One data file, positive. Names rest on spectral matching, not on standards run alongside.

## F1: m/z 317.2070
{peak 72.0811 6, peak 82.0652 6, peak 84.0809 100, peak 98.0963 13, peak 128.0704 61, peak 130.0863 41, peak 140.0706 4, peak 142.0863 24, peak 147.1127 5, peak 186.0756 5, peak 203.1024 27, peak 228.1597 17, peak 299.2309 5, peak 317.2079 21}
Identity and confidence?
Likely formula C15H28N2O5 ([M+H]+, ion C15H29N2O5+). Likely class: Carboxylic acids and derivatives. Confidence 0.87. Elutes at 1.1 min.
Assigned peaks: 72.0811 = C4H10N+; 82.0652 = C5H8N+; 84.0809 = C5H10N+; 98.0963 = C6H12N+; 128.0704 = C6H10NO2+ loss of C9H19NO3; 130.0863 = C6H12NO2+ loss of C9H17NO3; 140.0706 = C7H10NO2+ loss of C8H19NO3; 142.0863 = C7H12NO2+ loss of C8H17NO3; 147.1127 = C6H15N2O2+ loss of C9H14O3; 186.0756 = C8H12NO4+ loss of C7H17NO; 203.1024 = C8H15N2O4+ loss of C7H14O; 228.1597 = C12H22NO3+ loss of C3H7NO2; 317.2079 = precursor

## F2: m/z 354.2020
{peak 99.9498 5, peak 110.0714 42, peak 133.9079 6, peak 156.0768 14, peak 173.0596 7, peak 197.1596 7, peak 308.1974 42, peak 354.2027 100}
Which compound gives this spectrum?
Likely formula C17H27N3O5 ([M+H]+, ion C17H28N3O5+). Likely class: Carboxylic acids and derivatives. Confidence 0.97. Elutes at 1.2 min.
Assigned peaks: 110.0714 = C5H8N3+; 156.0768 = C6H10N3O2+ loss of C11H18O3; 173.0596 = C11H9O2+ loss of C6H19N3O3; 308.1974 = C16H26N3O3+ loss of CH2O2; 354.2027 = precursor
Candidates for C17H27N3O5 [M+H]+, with the chance of each: 15% O=C(O)CCCCCCCCCC(=O)NC(Cc1cnc[nH]1)C(=O)O (in silico); 5% CCCCCC1OC(O)CC1n1cnc(CC(NC(C)=O)C(=O)O)c1; 80% not listed

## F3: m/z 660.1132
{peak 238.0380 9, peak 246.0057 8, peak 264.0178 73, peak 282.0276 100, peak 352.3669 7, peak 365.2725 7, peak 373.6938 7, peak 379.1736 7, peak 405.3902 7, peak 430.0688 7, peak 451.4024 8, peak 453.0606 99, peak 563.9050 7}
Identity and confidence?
Unknown. Elutes at 1.6 min.

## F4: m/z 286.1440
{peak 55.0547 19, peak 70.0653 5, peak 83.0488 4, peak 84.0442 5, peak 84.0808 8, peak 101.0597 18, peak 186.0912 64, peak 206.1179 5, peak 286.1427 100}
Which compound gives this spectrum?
Composition C17H20NO3+; not identified further. Confidence 1.00. Elutes at 2.2 min.
Assigned peaks: 55.0547 = C4H7+; 70.0653 = C4H8N+; 83.0488 = C5H7O+; 84.0442 = C4H6NO+; 84.0808 = C5H10N+; 101.0597 = C5H9O2+ loss of C12H11NO; 186.0912 = C12H12NO+ loss of C5H8O2; 206.1179 = C12H16NO2+ loss of C5H4O; 286.1427 = precursor

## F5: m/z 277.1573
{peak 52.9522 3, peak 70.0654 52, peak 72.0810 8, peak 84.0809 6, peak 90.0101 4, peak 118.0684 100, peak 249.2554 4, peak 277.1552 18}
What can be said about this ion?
Likely formula C12H24N2O3S ([M+H]+, ion C12H25N2O3S+). Likely class: Carboxylic acids and derivatives. Confidence 0.99. Elutes at 2.1 min.
Assigned peaks: 70.0654 = C4H8N+; 72.0810 = C4H10N+; 84.0809 = C5H10N+ loss of C7H15NO3S; 118.0684 = C5H12NS+ loss of C7H13NO3; 277.1552 = precursor

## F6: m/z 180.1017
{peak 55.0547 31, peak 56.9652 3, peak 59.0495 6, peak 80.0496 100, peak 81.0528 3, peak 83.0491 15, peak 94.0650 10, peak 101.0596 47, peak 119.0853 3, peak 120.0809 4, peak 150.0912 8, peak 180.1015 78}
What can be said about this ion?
Composition C10H14NO2+; not identified further. Confidence 1.00. Elutes at 2.4 min.
Assigned peaks: 55.0547 = C4H7+ loss of C6H7NO2; 59.0495 = C3H7O+ loss of C7H7NO; 80.0496 = C5H6N+ loss of C5H8O2; 83.0491 = C5H7O+ loss of C5H7NO; 94.0650 = C6H8N+ loss of C4H6O2; 101.0596 = C5H9O2+ loss of C5H5N; 120.0809 = C8H10N+ loss of C2H4O2; 150.0912 = C9H12NO+ loss of CH2O; 180.1015 = precursor
Candidates for C10H14NO2 [M]+, with the chance of each: 29% carboxybutylpyridinium, O=C(O)CCCC[n+]1ccccc1; 71% not listed

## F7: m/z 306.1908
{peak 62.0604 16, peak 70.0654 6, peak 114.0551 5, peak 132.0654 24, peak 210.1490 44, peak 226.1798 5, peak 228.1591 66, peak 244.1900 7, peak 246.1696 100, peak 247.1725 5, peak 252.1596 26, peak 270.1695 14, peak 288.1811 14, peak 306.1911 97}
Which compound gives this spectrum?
Likely formula C14H27NO6 ([M+H]+, ion C14H28NO6+). Confidence 0.99. Elutes at 2.3 min.
Assigned peaks: 62.0604 = C2H8NO+; 70.0654 = C4H8N+; 114.0551 = C5H8NO2+ loss of C9H20O4; 132.0654 = C5H10NO3+ loss of C9H18O3; 210.1490 = C12H20NO2+ loss of C2H8O4; 226.1798 = C13H24NO2+ loss of CH4O4; 228.1591 = C12H22NO3+ loss of C2H6O3; 244.1900 = C13H26NO3+ loss of CH2O3; 246.1696 = C12H24NO4+ loss of C2H4O2; 252.1596 = C14H22NO3+ loss of 3 H2O; 270.1695 = C14H24NO4+ loss of 2 H2O; 288.1811 = C14H26NO5+ loss of H2O; 306.1911 = precursor

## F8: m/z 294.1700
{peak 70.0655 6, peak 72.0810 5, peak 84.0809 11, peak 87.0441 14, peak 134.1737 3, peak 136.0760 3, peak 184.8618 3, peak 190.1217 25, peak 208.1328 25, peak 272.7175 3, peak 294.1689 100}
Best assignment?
Composition C16H24NO4+; not identified further. Confidence 0.98. Elutes at 2.4 min.
Assigned peaks: 70.0655 = C4H8N+; 72.0810 = C4H10N+; 84.0809 = C5H10N+; 87.0441 = C4H7O2+; 136.0760 = C8H10NO+ loss of C8H14O3; 190.1217 = C12H16NO+ loss of C4H8O3; 208.1328 = C12H18NO2+ loss of C4H6O2; 294.1689 = precursor

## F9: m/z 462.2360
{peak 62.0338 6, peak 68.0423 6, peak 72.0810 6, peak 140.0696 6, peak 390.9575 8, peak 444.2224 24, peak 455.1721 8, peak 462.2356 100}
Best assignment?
Unassigned. Elutes at 2.1 min.

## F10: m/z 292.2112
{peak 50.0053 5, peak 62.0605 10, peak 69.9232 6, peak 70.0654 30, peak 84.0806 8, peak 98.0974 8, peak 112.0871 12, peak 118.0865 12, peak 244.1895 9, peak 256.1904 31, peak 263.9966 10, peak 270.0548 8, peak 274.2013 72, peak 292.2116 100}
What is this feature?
Likely formula C14H29NO5 ([M+H]+, ion C14H30NO5+). Confidence 0.90. Elutes at 2.3 min.
Assigned peaks: 62.0605 = C2H8NO+; 70.0654 = C4H8N+; 84.0806 = C5H10N+; 118.0865 = C5H12NO2+ loss of C9H18O3; 244.1895 = C13H26NO3+ loss of CH4O2; 256.1904 = C14H26NO3+ loss of 2 H2O; 274.2013 = C14H28NO4+ loss of H2O; 292.2116 = precursor

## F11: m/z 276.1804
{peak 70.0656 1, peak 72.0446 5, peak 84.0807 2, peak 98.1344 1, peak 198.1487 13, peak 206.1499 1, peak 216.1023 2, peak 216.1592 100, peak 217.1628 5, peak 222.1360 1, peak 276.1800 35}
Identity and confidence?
Likely formula C13H25NO5 ([M+H]+, ion C13H26NO5+). Confidence 0.96. Elutes at 2.2 min.
Assigned peaks: 72.0446 = C3H6NO+; 198.1487 = C11H20NO2+ loss of C2H6O3; 216.1592 = C11H22NO3+ loss of C2H4O2; 276.1800 = precursor

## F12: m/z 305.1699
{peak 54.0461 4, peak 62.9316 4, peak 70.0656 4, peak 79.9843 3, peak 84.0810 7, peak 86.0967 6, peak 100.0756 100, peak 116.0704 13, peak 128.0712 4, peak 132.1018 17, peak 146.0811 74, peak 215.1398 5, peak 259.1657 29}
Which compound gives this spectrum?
Likely formula C13H24N2O6 ([M+H]+, ion C13H25N2O6+). Likely class: Carboxylic acids and derivatives. Confidence 0.99. Elutes at 1.0 min.
Assigned peaks: 84.0810 = C5H10N+; 86.0967 = C5H12N+; 100.0756 = C5H10NO+; 116.0704 = C5H10NO2+ loss of C8H15NO4; 132.1018 = C6H14NO2+ loss of C7H11NO4; 146.0811 = C6H12NO3+ loss of C7H13NO3; 215.1398 = C10H19N2O3+ loss of C3H6O3; 259.1657 = C12H23N2O4+ loss of CH2O2
Candidates for C13H24N2O6 [M+H]+, with the chance of each: 5% CCC(C)C(NC(=O)C(NC(C)C(=O)O)C(C)O)C(=O)O (in silico); 5% CCC(C)C(NC(=O)C(C)NC(C(=O)O)C(C)O)C(=O)O (in silico); 90% not listed

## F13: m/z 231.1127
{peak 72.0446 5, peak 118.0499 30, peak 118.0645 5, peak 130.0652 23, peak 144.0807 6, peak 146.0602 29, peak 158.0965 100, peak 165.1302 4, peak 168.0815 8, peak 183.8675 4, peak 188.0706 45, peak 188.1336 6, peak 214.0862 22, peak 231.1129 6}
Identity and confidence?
Tentative: Tetrahydroharman-3-carboxylic acid (C13H14N2O2, [M+H]+), CC1NC(C(=O)O)Cc2c1[nH]c1ccccc21, or a close isomer. Belongs to Alkaloids and derivatives > Harmala alkaloids. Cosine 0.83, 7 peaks. Elutes at 1.9 min.
Assigned peaks: 130.0652 = C9H8N+ loss of C4H7NO2; 144.0807 = C10H10N+ loss of C3H5NO2; 146.0602 = C9H8NO+ loss of C4H7NO; 158.0965 = C11H12N+ loss of C2H3NO2; 168.0815 = C12H10N+ loss of CH5NO2; 188.0706 = C11H10NO2+ loss of C2H5N; 214.0862 = C13H12NO2+ loss of NH3; 231.1129 = precursor

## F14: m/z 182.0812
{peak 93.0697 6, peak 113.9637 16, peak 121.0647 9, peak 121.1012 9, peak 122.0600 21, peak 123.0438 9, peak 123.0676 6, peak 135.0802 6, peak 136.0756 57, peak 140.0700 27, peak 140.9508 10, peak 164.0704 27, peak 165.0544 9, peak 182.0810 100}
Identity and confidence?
Likely formula C9H11NO3 ([M+H]+, ion C9H12NO3+). Confidence 0.89. Elutes at 2.2 min.
Assigned peaks: 93.0697 = C7H9+ loss of C2H3NO3; 121.0647 = C8H9O+ loss of CH3NO2; 122.0600 = C7H8NO+ loss of C2H4O2; 123.0438 = C7H7O2+ loss of C2H5NO; 123.0676 = C7H9NO+•; 136.0756 = C8H10NO+ loss of CH2O2; 140.0700 = C7H10NO2+ loss of C2H2O; 164.0704 = C9H10NO2+ loss of H2O; 165.0544 = C9H9O3+ loss of NH3; 182.0810 = precursor

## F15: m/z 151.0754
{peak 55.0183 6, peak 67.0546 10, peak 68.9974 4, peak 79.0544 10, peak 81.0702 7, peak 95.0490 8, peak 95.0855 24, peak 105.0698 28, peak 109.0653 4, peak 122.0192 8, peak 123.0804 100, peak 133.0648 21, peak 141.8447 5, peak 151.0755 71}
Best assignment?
Composition C9H11O2+; not identified further. Confidence 1.00. Elutes at 2.1 min.
Assigned peaks: 55.0183 = C3H3O+ loss of C6H8O; 67.0546 = C5H7+ loss of C4H4O2; 68.9974 = C3HO2+ loss of C6H10; 79.0544 = C6H7+ loss of C3H4O2; 81.0702 = C6H9+ loss of C3H2O2; 95.0490 = C6H7O+ loss of C3H4O; 95.0855 = C7H11+ loss of C2O2; 105.0698 = C8H9+ loss of CH2O2; 109.0653 = C7H9O+ loss of C2H2O; 123.0804 = C8H11O+ loss of CO; 133.0648 = C9H9O+ loss of H2O; 151.0755 = precursor
Candidates for C9H12O3 [M+H-H2O]+, with the chance of each: 12% 4-(cyclopenten-1-yl)-4-oxobutanoic acid, O=C(O)CCC(=O)C1=CCCC1; 8% 3-(4-oxocyclohex-2-en-1-yl)propanoic acid, O=C(O)CCC1C=CC(=O)CC1; 80% not listed

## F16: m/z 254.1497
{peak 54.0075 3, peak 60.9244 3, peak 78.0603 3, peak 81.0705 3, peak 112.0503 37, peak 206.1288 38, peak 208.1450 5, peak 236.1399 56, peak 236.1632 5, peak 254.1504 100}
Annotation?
Likely formula C12H19N3O3 ([M+H]+, ion C12H20N3O3+). Confidence 0.72. Elutes at 2.3 min.
Assigned peaks: 81.0705 = C6H9+ loss of C6H11N3O3; 112.0503 = C4H6N3O+ loss of C8H14O2; 206.1288 = C11H16N3O+ loss of CH4O2; 208.1450 = C11H18N3O+ loss of CH2O2; 236.1399 = C12H18N3O2+ loss of H2O; 254.1504 = precursor

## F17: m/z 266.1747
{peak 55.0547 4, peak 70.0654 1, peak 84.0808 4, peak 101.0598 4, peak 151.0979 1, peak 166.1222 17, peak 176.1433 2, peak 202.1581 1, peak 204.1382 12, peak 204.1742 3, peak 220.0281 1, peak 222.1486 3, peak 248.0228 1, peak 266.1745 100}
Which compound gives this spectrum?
Composition C15H24NO3+; not identified further. Confidence 0.99. Elutes at 2.3 min.
Assigned peaks: 55.0547 = C4H7+; 70.0654 = C4H8N+ loss of C11H16O3; 84.0808 = C5H10N+ loss of C10H14O3; 101.0598 = C5H9O2+ loss of C10H15NO; 166.1222 = C10H16NO+ loss of C5H8O2; 176.1433 = C12H18N+ loss of C3H6O3; 202.1581 = C14H20N+ loss of CH2O2 + H2O; 204.1382 = C13H18NO+ loss of C2H6O2; 204.1742 = C14H22N+ loss of CH2O3; 222.1486 = C13H20NO2+ loss of C2H4O; 266.1745 = precursor

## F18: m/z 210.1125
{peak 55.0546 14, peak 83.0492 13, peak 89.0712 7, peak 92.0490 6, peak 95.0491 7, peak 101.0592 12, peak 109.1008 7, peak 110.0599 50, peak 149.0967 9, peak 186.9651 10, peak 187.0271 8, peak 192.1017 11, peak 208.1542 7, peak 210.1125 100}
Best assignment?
Likely formula C11H15NO3 ([M+H]+, ion C11H16NO3+). Confidence 0.76. Elutes at 2.2 min.
Assigned peaks: 55.0546 = C4H7+ loss of C7H9NO3; 83.0492 = C5H7O+ loss of C6H9NO2; 92.0490 = C6H6N+ loss of C5H10O3; 95.0491 = C6H7O+ loss of C5H9NO2; 101.0592 = C5H9O2+ loss of C6H7NO; 109.1008 = C8H13+ loss of C3H3NO3; 110.0599 = C6H8NO+ loss of C5H8O2; 149.0967 = C10H13O+ loss of CH3NO2; 192.1017 = C11H14NO2+ loss of H2O; 210.1125 = precursor

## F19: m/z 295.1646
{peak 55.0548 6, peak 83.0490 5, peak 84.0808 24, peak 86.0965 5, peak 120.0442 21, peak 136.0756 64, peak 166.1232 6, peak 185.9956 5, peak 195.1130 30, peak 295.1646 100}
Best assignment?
Likely formula C15H22N2O4 ([M+H]+, ion C15H23N2O4+). Likely class: Carboxylic acids and derivatives. Confidence 0.71. Elutes at 1.9 min.
Assigned peaks: 55.0548 = C4H7+; 83.0490 = C5H7O+; 84.0808 = C5H10N+; 86.0965 = C5H12N+; 120.0442 = C7H6NO+ loss of C8H17NO3; 136.0756 = C8H10NO+ loss of C7H13NO3; 166.1232 = C10H16NO+ loss of C5H7NO3; 195.1130 = C10H15N2O2+ loss of C5H8O2; 295.1646 = precursor
Candidates for C15H22N2O4 [M+H]+, with the chance of each: 12% 2-(6-aminohexanoylamino)-3-(4-hydroxyphenyl)propanoic acid, NCCCCCC(=O)NC(Cc1ccc(O)cc1)C(=O)O; 88% not listed

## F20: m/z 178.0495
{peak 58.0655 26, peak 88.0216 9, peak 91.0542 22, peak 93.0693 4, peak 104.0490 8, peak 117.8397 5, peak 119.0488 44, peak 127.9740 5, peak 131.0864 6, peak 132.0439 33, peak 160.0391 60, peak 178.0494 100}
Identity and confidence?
Composition C9H8NO3+; not identified further. Confidence 0.99. Elutes at 1.7 min.
Assigned peaks: 91.0542 = C7H7+ loss of C2HNO3; 104.0490 = C7H6N+ loss of C2H2O3; 119.0488 = C8H7O+ loss of CHNO2; 132.0439 = C8H6NO+ loss of CH2O2; 160.0391 = C9H6NO2+ loss of H2O; 178.0494 = precursor

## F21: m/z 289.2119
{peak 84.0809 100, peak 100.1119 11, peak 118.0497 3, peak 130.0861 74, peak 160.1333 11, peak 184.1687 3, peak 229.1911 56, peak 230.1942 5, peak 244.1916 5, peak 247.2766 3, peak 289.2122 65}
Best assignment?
Likely formula C14H28N2O4 ([M+H]+, ion C14H29N2O4+). Likely class: Carboxylic acids and derivatives. Confidence 0.96. Elutes at 1.0 min.
Assigned peaks: 84.0809 = C5H10N+; 100.1119 = C6H14N+ loss of C8H15NO4; 130.0861 = C6H12NO2+ loss of C8H17NO2; 160.1333 = C8H18NO2+ loss of C6H11NO2; 229.1911 = C12H25N2O2+ loss of C2H4O2; 244.1916 = C13H26NO3+ loss of CH3NO; 289.2122 = precursor

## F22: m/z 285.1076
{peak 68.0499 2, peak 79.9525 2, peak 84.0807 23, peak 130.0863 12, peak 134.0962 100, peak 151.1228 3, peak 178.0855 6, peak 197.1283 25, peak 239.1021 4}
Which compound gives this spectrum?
Formula C12H16N2O6 ([M+H]+), rings plus double bonds: 6. No structure assigned. Elutes at 1.9 min.
Assigned peaks: 84.0807 = C5H10N+; 130.0863 = C6H12NO2+ loss of C6H5NO4; 134.0962 = C9H12N+ loss of C3H5NO6; 178.0855 = C10H12NO2+ loss of C2H5NO4; 197.1283 = C10H17N2O2+ loss of C2O4; 239.1021 = C11H15N2O4+ loss of CH2O2

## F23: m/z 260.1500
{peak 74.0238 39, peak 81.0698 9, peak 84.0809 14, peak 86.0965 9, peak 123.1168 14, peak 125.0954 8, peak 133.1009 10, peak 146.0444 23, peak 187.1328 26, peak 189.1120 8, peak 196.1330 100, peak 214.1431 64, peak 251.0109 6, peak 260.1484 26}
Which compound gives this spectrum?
Likely formula C12H21NO5 ([M+H]+, ion C12H22NO5+). Confidence 0.98. Elutes at 2.2 min.
Assigned peaks: 74.0238 = C2H4NO2+ loss of C10H18O3; 81.0698 = C6H9+ loss of C6H13NO5; 84.0809 = C5H10N+ loss of C7H12O5; 86.0965 = C5H12N+ loss of C7H10O5; 123.1168 = C9H15+ loss of C3H7NO5; 125.0954 = C8H13O+ loss of C4H9NO4; 133.1009 = C10H13+ loss of C2H9NO5; 146.0444 = C5H8NO4+ loss of C7H14O; 187.1328 = C10H19O3+ loss of C2H3NO2; 189.1120 = C9H17O4+ loss of C3H5NO; 196.1330 = C11H18NO2+ loss of CH2O2 + H2O; 214.1431 = C11H20NO3+ loss of CH2O2; 260.1484 = precursor

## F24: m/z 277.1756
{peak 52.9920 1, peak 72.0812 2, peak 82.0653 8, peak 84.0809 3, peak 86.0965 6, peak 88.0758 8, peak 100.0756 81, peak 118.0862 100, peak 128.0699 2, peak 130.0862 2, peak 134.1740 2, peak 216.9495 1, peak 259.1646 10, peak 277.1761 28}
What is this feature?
Likely formula C12H24N2O5 ([M+H]+, ion C12H25N2O5+). Likely class: Carboxylic acids and derivatives. Confidence 1.00. Elutes at 0.7 min.
Assigned peaks: 82.0653 = C5H8N+ loss of C7H17NO5; 86.0965 = C5H12N+ loss of C7H13NO5; 88.0758 = C4H10NO+ loss of C8H15NO4; 100.0756 = C5H10NO+ loss of C7H15NO4; 118.0862 = C5H12NO2+ loss of C7H13NO3; 259.1646 = C12H23N2O4+ loss of H2O; 277.1761 = precursor

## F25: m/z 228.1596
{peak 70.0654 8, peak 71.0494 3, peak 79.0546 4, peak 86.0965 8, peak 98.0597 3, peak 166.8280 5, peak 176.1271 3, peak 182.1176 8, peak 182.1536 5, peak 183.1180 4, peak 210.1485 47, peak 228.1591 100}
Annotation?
Composition C12H22NO3+; not identified further. Confidence 0.99. Elutes at 2.2 min.
Assigned peaks: 70.0654 = C4H8N+ loss of C8H14O3; 71.0494 = C4H7O+ loss of C8H15NO2; 79.0546 = C6H7+ loss of C6H15NO3; 86.0965 = C5H12N+ loss of C7H10O3; 98.0597 = C5H8NO+ loss of C7H14O2; 176.1271 = C8H18NO3+ loss of C4H4; 182.1176 = C10H16NO2+ loss of C2H6O; 182.1536 = C11H20NO+ loss of CH2O2; 210.1485 = C12H20NO2+ loss of H2O; 228.1591 = precursor

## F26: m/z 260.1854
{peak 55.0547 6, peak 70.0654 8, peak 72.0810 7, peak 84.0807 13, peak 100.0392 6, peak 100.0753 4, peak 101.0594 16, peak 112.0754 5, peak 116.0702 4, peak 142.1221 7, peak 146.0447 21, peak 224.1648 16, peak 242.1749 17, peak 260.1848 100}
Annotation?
Composition C13H26NO4+; not identified further. Confidence 1.00. Elutes at 2.3 min.
Assigned peaks: 55.0547 = C4H7+; 70.0654 = C4H8N+ loss of C9H18O4; 72.0810 = C4H10N+ loss of C9H16O4; 84.0807 = C5H10N+ loss of C8H16O4; 100.0392 = C4H6NO2+ loss of C9H20O2; 100.0753 = C5H10NO+ loss of C8H16O3; 101.0594 = C5H9O2+ loss of C8H17NO2; 112.0754 = C6H10NO+ loss of C7H16O3; 116.0702 = C5H10NO2+ loss of C8H16O2; 142.1221 = C8H16NO+ loss of C5H10O3; 146.0447 = C5H8NO4+ loss of C8H18; 224.1648 = C13H22NO2+ loss of 2 H2O; 242.1749 = C13H24NO3+ loss of H2O; 260.1848 = precursor

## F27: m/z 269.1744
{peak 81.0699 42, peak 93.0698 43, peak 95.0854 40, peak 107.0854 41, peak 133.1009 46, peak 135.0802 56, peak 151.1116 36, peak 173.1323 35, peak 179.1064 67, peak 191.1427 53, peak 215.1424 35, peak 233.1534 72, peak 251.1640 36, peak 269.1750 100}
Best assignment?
Likely formula C15H24O4 ([M+H]+, ion C15H25O4+). Confidence 0.88. Elutes at 2.3 min.
Assigned peaks: 81.0699 = C6H9+ loss of C9H16O4; 93.0698 = C7H9+ loss of C8H16O4; 95.0854 = C7H11+ loss of C8H14O4; 107.0854 = C8H11+ loss of C7H14O4; 133.1009 = C10H13+ loss of C5H12O4; 135.0802 = C9H11O+ loss of C6H14O3; 151.1116 = C10H15O+ loss of C5H10O3; 173.1323 = C13H17+ loss of C2H8O4; 179.1064 = C11H15O2+ loss of C4H10O2; 191.1427 = C13H19O+ loss of C2H6O3; 215.1424 = C15H19O+ loss of 3 H2O; 233.1534 = C15H21O2+ loss of 2 H2O; 251.1640 = C15H23O3+ loss of H2O; 269.1750 = precursor
Candidates for C15H24O4 [M+H]+, with the chance of each: 8% Deoxydihydro-artemisinin, CC1CCC2C(C)C(O)OC3OC4(C)CCC1C32O4; 3% CC1CCC2C(C)COC3OC4(C)CCC1C32OO4; 89% not listed

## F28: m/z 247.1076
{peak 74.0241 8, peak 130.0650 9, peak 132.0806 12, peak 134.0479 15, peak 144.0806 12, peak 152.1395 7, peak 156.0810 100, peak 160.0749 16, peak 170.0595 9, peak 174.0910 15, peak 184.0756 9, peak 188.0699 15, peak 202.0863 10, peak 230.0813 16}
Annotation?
Likely formula C13H14N2O3 ([M+H]+, ion C13H15N2O3+). Confidence 0.94. Elutes at 1.4 min.
Assigned peaks: 74.0241 = C2H4NO2+ loss of C11H11NO; 130.0650 = C9H8N+ loss of C4H7NO3; 132.0806 = C9H10N+ loss of C4H5NO3; 134.0479 = C7H6N2O+•; 144.0806 = C10H10N+ loss of C3H5NO3; 156.0810 = C11H10N+ loss of C2H5NO3; 160.0749 = C10H10NO+ loss of C3H5NO2; 170.0595 = C11H8NO+ loss of C2H7NO2; 174.0910 = C11H12NO+ loss of C2H3NO2; 184.0756 = C12H10NO+ loss of CH5NO2; 188.0699 = C11H10NO2+ loss of C2H5NO; 202.0863 = C12H12NO2+ loss of CH3NO; 230.0813 = C13H12NO3+ loss of NH3
Candidates for C13H14N2O3 [M+H]+, with the chance of each: 36% O=C(O)C1Cc2c([nH]c3ccccc23)C(CO)N1; 4% N-Acetyltryptophan, CC(=O)NC(Cc1c[nH]c2ccccc12)C(=O)O; 60% not listed

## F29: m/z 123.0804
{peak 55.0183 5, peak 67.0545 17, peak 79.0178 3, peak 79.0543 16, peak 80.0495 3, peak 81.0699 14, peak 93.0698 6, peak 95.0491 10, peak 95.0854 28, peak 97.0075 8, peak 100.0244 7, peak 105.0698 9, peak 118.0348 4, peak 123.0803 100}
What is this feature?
Composition C8H11O+; not identified further. Confidence 1.00. Elutes at 2.1 min.
Assigned peaks: 55.0183 = C3H3O+ loss of C5H8; 67.0545 = C5H7+ loss of C3H4O; 79.0178 = C5H3O+ loss of C3H8; 79.0543 = C6H7+ loss of C2H4O; 81.0699 = C6H9+ loss of C2H2O; 93.0698 = C7H9+ loss of CH2O; 95.0491 = C6H7O+ loss of C2H4; 95.0854 = C7H11+ loss of CO; 105.0698 = C8H9+ loss of H2O; 123.0803 = precursor

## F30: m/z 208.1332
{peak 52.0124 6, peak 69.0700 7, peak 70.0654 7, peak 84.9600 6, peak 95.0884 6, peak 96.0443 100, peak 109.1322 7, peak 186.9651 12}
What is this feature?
Composition C12H18NO2+; not identified further. Confidence 0.99. Elutes at 1.3 min.
Assigned peaks: 69.0700 = C5H9+ loss of C7H9NO2; 70.0654 = C4H8N+ loss of C8H10O2; 96.0443 = C5H6NO+ loss of C7H12O

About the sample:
Species: Mus musculus
Acquired on: Q Exactive
Preparation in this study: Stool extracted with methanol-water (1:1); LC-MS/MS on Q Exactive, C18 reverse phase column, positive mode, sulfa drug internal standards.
Sample: method: C18 reverse phase, positive mode, Q Exactive; time: post stress; treatment: MV; strain: C57BL/6N; latitude and longitude as deposited: 42.06 N, 87.67 W; material: stool; extract: methanol-water (1:1); sleep: sleep deprivation
Study: ONR Primary - Stool
